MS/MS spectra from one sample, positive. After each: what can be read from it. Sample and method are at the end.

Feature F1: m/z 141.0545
141.0547|100 = precursor
69.0338|33 = C4H5O+ (C3H4O2 lost)
67.0545|11 = C5H7+ (C2H2O3 lost)
95.0491|10 = C6H7O+ (CH2O2 lost)
113.0595|3 = C6H9O2+ (CO lost)
81.0336|2 = C5H5O+ (C2H4O2 lost)
85.0648|2 = C5H9O+ (C2O2 lost)
100.0243|2
75.1001|2
53.0391|2 = C4H5+ (C3H4O3 lost)
Annotation: Ion C7H9O3+, likely [M+H]+ of C7H8O3; structure open. RT 2.3 min.

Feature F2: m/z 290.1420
126.0218|100 = C2H8NO3S+
123.1167|91
290.1417|59 = precursor
81.0700|45 = C6H9+
165.1272|26 = C11H17O+
147.1166|18 = C11H15+
95.0854|17 = C7H11+
121.1010|12
137.1322|12 = C10H17+
105.0697|8 = C8H9+
107.0854|5 = C8H11+
67.0544|5 = C5H7+
108.0112|5 = C2H6NO2S+
Annotation: The ion is C13H24NO4S+. RT 2.3 min.

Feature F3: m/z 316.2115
85.0284|100 = C4H5O2+
316.2146|69 = precursor
148.0037|42
109.1011|33 = C8H13+
239.1277|25 = C13H19O4+ (C3H11NO lost)
137.0959|21 = C9H13O+
60.0812|17 = C3H10N+
281.1037|13
298.1359|13
102.0912|11 = C5H12NO+
95.0856|9 = C7H11+
155.1066|8 = C9H15O2+
246.0989|8
298.1022|7
217.0720|6
119.0854|5 = C9H11+
214.9700|5
229.0712|5
256.1733|5
287.1152|5
67.0544|5 = C5H7+
187.0505|4
Annotation: acylcarnitine; CAR 9:1;O; C16H29NO5; [M+H]+. RT 2.4 min.

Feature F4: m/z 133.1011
105.0698|100 = C8H9+ (C2H4 lost)
133.1010|84
91.0542|37 = C7H7+ (C3H6 lost)
131.0854|5
Annotation: The ion is C10H13+. RT 2.4 min.

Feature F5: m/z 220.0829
220.0829|100 = precursor
202.0720|17 = C9H8N5O+ (H2O lost)
192.0878|12 = C8H10N5O+ (CO lost)
185.0456|7 = C9H5N4O+ (H2O + NH3 lost)
175.0614|6 = C8H7N4O+ (CH3NO lost)
133.0370|6
159.0669|5 = C8H7N4+ (CH3NO2 lost)
146.0690|4
177.0771|4 = C8H9N4O+ (HNCO lost)
205.0961|4
178.0731|3 = C7H8N5O+ (C2H2O lost)
203.0925|3
160.0846|3
164.0563|3 = C6H6N5O+ (C3H4O lost)
117.0420|2
193.0715|2 = C8H9N4O2+ (HCN lost)
189.0766|2
178.0981|2
165.0768|1 = C7H9N4O+ (C2HNO lost)
203.0555|1 = C9H7N4O2+ (NH3 lost)
160.0505|1 = C8H6N3O+ (CH4N2O lost)
176.1162|1
135.0550|1 = C7H7N2O+ (C2H3N3O lost)
157.0498|1 = C8H5N4+ (CH5NO2 lost)
139.9961|1
109.0024|1
Annotation: Level 3: C9H9N5O2 | [M+H]+ | CCC(=O)c1cnc2[nH]c(N)nc(=O)c2n1 or isomer. RT 2.4 min.

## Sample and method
Source given for the study: environmental samples
MS platform: Q Exactive
Method: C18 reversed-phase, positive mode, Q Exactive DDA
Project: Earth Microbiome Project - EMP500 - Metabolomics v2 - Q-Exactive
